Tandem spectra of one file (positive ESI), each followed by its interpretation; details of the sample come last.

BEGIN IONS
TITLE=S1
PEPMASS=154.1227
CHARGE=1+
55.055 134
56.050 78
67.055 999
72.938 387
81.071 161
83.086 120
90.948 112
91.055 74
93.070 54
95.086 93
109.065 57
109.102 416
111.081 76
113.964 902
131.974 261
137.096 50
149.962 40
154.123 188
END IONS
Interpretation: The ion is C9H16NO+. RT 154 s.
Peak formulas, by exact mass: 154.123 C9H16NO+ (precursor); 137.096 C9H13O+; 111.081 C7H11O+; 109.102 C8H13+; 109.065 C7H9O+; 95.086 C7H11+; 93.070 C7H9+; 91.055 C7H7+; 83.086 C6H11+; 81.071 C6H9+; 67.055 C5H7+; 56.050 C3H6N+; 55.055 C4H7+

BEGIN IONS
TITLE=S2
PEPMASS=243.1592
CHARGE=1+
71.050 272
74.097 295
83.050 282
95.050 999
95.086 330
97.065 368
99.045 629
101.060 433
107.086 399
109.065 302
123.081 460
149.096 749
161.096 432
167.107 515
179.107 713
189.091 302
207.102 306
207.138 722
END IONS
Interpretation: C13H23O4+; most likely C13H22O4 as [M+H]+. No structure assigned. RT 158 s.
Peak formulas, by exact mass: 207.138 C13H19O2+; 179.107 C11H15O2+; 167.107 C10H15O2+; 161.096 C11H13O+; 149.096 C10H13O+; 123.081 C8H11O+; 109.065 C7H9O+; 107.086 C8H11+; 101.060 C5H9O2+; 99.045 C5H7O2+; 97.065 C6H9O+; 95.086 C7H11+; 95.050 C6H7O+; 83.050 C5H7O+; 71.050 C4H7O+

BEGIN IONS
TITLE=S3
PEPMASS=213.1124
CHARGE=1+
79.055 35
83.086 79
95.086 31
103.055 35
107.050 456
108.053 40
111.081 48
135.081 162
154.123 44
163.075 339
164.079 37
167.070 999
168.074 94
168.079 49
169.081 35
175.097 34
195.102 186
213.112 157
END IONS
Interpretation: The ion is C11H17O4+. Likely class: Phenols. RT 155 s.
Peak formulas, by exact mass: 213.112 C11H17O4+ (precursor); 195.102 C11H15O3+; 167.070 C9H11O3+; 163.075 C10H11O2+; 135.081 C9H11O+; 111.081 C7H11O+; 107.050 C7H7O+; 83.086 C6H11+

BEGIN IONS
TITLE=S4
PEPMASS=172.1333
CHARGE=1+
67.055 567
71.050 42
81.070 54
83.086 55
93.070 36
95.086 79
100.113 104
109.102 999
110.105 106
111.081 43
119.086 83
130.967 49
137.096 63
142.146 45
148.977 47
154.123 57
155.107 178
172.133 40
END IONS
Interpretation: C9H18NO2+; most likely C9H14O2 as [M+NH4]+. No structure assigned. RT 152 s.
Peak formulas, by exact mass: 172.133 C9H18NO2+ (precursor); 155.107 C9H15O2+; 154.123 C9H16NO+; 137.096 C9H13O+; 119.086 C9H11+; 111.081 C7H11O+; 109.102 C8H13+; 95.086 C7H11+; 83.086 C6H11+; 81.070 C6H9+; 71.050 C4H7O+; 67.055 C5H7+

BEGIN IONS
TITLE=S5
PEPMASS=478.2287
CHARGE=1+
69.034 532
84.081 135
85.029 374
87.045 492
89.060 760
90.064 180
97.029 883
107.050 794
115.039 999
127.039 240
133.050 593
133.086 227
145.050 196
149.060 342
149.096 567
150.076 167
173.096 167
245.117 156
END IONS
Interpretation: The ion is C21H36NO11+. RT 153 s.
Peak formulas, by exact mass: 245.117 C15H17O3+; 173.096 C12H13O+; 150.076 C5H12NO4+; 149.096 C10H13O+; 149.060 C9H9O2+; 145.050 C6H9O4+; 133.086 C6H13O3+; 133.050 C5H9O4+; 127.039 C6H7O3+; 115.039 C5H7O3+; 107.050 C7H7O+; 97.029 C5H5O2+; 89.060 C4H9O2+; 87.045 C4H7O2+; 85.029 C4H5O2+; 69.034 C4H5O+

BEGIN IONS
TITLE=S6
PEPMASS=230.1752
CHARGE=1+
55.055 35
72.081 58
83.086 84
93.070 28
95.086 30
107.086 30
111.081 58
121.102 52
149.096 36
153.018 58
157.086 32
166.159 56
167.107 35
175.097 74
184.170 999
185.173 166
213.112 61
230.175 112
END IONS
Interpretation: C12H24NO3+; most likely C12H23NO3 as [M+H]+. No structure assigned. Likely class: Carboxylic acids and derivatives. RT 157 s.
Peak formulas, by exact mass: 230.175 C12H24NO3+ (precursor); 184.170 C11H22NO+; 166.159 C11H20N+; 121.102 C9H13+; 111.081 C7H11O+; 83.086 C6H11+; 72.081 C4H10N+

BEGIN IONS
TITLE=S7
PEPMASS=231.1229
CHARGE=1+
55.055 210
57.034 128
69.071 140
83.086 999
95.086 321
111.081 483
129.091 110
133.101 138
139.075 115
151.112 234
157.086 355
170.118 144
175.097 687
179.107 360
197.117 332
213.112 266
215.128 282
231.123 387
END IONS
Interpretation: C11H19O5+; most likely C11H18O5 as [M+H]+. No structure assigned. RT 150 s.
Peak formulas, by exact mass: 231.123 C11H19O5+ (precursor); 213.112 C11H17O4+; 175.097 C8H15O4+; 157.086 C8H13O3+; 151.112 C10H15O+; 139.075 C8H11O2+; 133.101 C10H13+; 129.091 C7H13O2+; 111.081 C7H11O+; 95.086 C7H11+; 83.086 C6H11+; 69.071 C5H9+; 57.034 C3H5O+; 55.055 C4H7+
Possible structures for C11H18O5 [M+H]+ (probability): 8-(oxiran-2-ylmethoxy)-8-oxooctanoic acid, O=C(O)CCCCCCC(=O)OCC1CO1 0.12; other 0.88

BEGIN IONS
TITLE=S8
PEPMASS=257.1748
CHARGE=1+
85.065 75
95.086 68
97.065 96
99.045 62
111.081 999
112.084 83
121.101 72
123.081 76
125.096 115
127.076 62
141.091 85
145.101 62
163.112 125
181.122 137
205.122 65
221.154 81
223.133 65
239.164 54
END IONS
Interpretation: The ion is C14H25O4+. RT 149 s.
Peak formulas, by exact mass: 239.164 C14H23O3+; 223.133 C13H19O3+; 221.154 C14H21O2+; 205.122 C13H17O2+; 181.122 C11H17O2+; 163.112 C11H15O+; 145.101 C11H13+; 141.091 C8H13O2+; 127.076 C7H11O2+; 125.096 C8H13O+; 123.081 C8H11O+; 121.101 C9H13+; 111.081 C7H11O+; 99.045 C5H7O2+; 97.065 C6H9O+; 95.086 C7H11+; 85.065 C5H9O+

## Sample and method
Organism or sample type: Homo sapiens
Mass spectrometer: Q Exactive
Study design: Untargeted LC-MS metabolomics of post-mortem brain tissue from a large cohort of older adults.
Run details: material: brain tissue
Data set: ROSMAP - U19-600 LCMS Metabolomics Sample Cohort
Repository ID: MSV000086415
